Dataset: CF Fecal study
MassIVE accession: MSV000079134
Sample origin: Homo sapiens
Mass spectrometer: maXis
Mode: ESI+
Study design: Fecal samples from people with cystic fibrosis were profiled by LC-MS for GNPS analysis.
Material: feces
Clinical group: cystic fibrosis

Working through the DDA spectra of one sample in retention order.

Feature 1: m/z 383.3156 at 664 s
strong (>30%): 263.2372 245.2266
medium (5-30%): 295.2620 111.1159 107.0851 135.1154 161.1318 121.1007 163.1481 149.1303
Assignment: C23H43O4+; most likely C23H42O4 as [M+H]+. No structure assigned. Class: Fatty Acyls. Estimated probability 0.87.
Peak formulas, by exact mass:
  107.0851 C8H11+
  111.1159 C8H15+
  121.1007 C9H13+
  161.1318 C12H17+
  163.1481 C12H19+
  263.2372 C18H31O+
  295.2620 C19H35O2+ (C4H8O2 lost)
Ranked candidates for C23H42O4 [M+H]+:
  11% CCCCCCC(CC=CCCCCCCCC(=O)OC)OC(=O)CCC (in silico)
  3% 8-pentanoyloxyoctadec-9-enoic acid, CCCCCCCCC=CC(CCCCCCC(=O)O)OC(=O)CCCC
  86% none of these

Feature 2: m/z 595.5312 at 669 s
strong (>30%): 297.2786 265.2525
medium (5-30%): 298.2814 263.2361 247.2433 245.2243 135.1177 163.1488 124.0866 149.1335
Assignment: C37H71O5+; most likely C37H70O5 as [M+H]+. No structure assigned. Class: Fatty Acyls. Estimated probability 0.92.
Peak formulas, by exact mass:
  135.1177 C10H15+
  149.1335 C11H17+
  163.1488 C12H19+
  247.2433 C18H31+
  263.2361 C18H31O+
  265.2525 C18H33O+
  297.2786 C19H37O2+

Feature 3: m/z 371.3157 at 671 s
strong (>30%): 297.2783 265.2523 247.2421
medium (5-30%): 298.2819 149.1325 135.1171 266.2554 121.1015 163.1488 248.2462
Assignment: C22H43O4+; most likely C22H42O4 as [M+H]+. No structure assigned. Estimated probability 0.99.
Peak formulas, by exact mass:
  121.1015 C9H13+
  135.1171 C10H15+
  149.1325 C11H17+
  163.1488 C12H19+
  265.2523 C18H33O+
  297.2783 C19H37O2+ (C3H6O2 lost)
Ranked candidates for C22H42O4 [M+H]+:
  10% methyl 12-propanoyloxyoctadecanoate, CCCCCCC(CCCCCCCCCCC(=O)OC)OC(=O)CC
  5% CCCCCCCCCC(CCCCCCCC(=O)OC)OC(=O)CC (in silico)
  4% CCCCCCCCC(CCCCCCCCC(=O)OC)OC(=O)CC (in silico)
  81% none of these

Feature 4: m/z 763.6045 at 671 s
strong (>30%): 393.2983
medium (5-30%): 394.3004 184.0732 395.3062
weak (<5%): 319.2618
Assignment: The ion is C44H84NaO8+. Class: Fatty Acyls. Estimated probability 0.99.
Peak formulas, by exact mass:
  184.0732 C9H12O4+•

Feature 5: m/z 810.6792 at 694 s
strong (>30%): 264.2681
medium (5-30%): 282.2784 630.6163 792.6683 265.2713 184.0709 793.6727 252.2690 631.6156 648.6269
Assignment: [M+H]+ of HexCer 18:1;O2/24:1, C48H91NO8 (rule-based lipid annotation).
Peak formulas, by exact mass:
  252.2690 C17H34N+
  264.2681 C18H34N+
  282.2784 C18H36NO+
  630.6163 C42H80NO2+
  631.6156 C46H79+
  648.6269 C42H82NO3+
  792.6683 C48H90NO7+ (H2O lost)

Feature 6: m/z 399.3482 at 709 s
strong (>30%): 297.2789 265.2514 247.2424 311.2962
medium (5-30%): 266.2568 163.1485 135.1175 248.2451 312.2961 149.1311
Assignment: C24H47O4+; most likely C24H46O4 as [M+H]+. No structure assigned. Class: Fatty Acyls. Estimated probability 0.97.
Peak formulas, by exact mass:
  135.1175 C10H15+
  163.1485 C12H19+
  265.2514 C18H33O+
  297.2789 C19H37O2+
  311.2962 C20H39O2+ (C4H8O2 lost)

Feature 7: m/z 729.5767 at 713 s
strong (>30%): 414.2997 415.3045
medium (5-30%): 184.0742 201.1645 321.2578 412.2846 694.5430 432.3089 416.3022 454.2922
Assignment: The ion is C44H77N2O6+. This ion alone may not settle the call. Estimated probability 0.93.
Peak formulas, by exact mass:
  184.0742 C9H12O4+•
  201.1645 C15H21+
  321.2578 C24H33+
  412.2846 C26H38NO3+
  414.2997 C26H40NO3+
  432.3089 C26H42NO4+
  694.5430 C44H72NO5+ (H2O + NH3 lost)

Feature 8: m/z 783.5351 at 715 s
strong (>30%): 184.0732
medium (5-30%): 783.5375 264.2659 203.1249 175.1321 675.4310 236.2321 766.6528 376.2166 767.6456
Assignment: No confident match or formula.

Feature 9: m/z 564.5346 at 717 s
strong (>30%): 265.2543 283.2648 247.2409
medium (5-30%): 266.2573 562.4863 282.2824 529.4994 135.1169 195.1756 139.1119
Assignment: The ion is C36H70NO3+. Estimated probability 0.99.
Peak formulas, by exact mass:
  135.1169 C10H15+
  139.1119 C9H15O+
  195.1756 C13H23O+
  247.2409 C18H31+
  265.2543 C18H33O+
  283.2648 C18H35O2+
  529.4994 C36H65O2+ (H2O + NH3 lost)

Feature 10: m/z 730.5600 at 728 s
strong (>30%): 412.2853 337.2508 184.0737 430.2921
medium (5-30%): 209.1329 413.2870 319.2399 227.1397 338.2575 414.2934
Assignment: Unknown.

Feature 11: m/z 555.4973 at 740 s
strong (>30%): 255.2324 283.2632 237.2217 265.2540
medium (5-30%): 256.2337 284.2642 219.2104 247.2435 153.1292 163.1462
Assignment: The ion is C34H67O5+. Estimated probability 0.99.
Peak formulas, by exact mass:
  219.2104 C16H27+
  237.2217 C16H29O+
  247.2435 C18H31+
  255.2324 C16H31O2+
  265.2540 C18H33O+
  283.2632 C18H35O2+

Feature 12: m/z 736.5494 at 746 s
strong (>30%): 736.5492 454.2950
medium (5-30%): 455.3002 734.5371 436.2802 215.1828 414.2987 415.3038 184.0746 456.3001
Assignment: C44H75NNaO6+; most likely C44H75NO6 as [M+Na]+. No structure assigned. Class: Steroids and steroid derivatives. Estimated probability 0.93.
Peak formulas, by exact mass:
  436.2802 C26H39NNaO3+
  736.5492 C44H75NNaO6+ (precursor)
Ranked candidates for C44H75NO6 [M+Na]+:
  8% CCCCCCCCC=CCCCCCCCC(=O)OC1CCC2(C)C(CCC3C2CC(O)C2(C)C(C(C)CCC(=O)NCC(=O)O)CCC32)C1 (in silico)
  5% CCCCCCCCC=CCCCCCCCC(=O)OC1CC2C(CCC3CC(O)CCC32C)C2CCC(C(C)CCC(=O)NCC(=O)O)C12C (in silico)
  3% CCCCCCCCC=CCCCCCCCC(=O)OC1CC2CC(O)CCC2(C)C2CCC3(C)C(C(C)CCC(=O)NCC(=O)O)CCC3C12 (in silico)
  84% none of these
